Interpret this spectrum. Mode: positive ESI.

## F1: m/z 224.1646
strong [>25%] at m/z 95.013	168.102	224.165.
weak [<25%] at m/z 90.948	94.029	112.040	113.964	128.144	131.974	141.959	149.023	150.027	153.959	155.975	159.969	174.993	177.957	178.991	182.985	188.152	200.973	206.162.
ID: Likely formula C13H21NO2 ([M+H]+, ion C13H22NO2+). Class: Furans. Confidence 0.96. Eluted at 590 s.
Possible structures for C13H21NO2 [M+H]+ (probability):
N,N-dibutylfuran-2-carboxamide, CCCCN(CCCC)C(=O)c1ccco1: 0.22
something else: 0.78
Assigned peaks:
95.013 C5H3O2+ loss of C8H19N
112.040 C5H6NO2+ loss of C8H16
128.144 C8H18N+ loss of C5H4O2
168.102 C9H14NO2+ loss of C4H8
224.165 C13H22NO2+ precursor

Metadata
Source given for the study: environmental samples
Instrument: Q Exactive
Setting: surface seawater, pier
Material: seawater dissolved organic matter
Method: acidic mobile phase
Dataset: 2D-DOM I
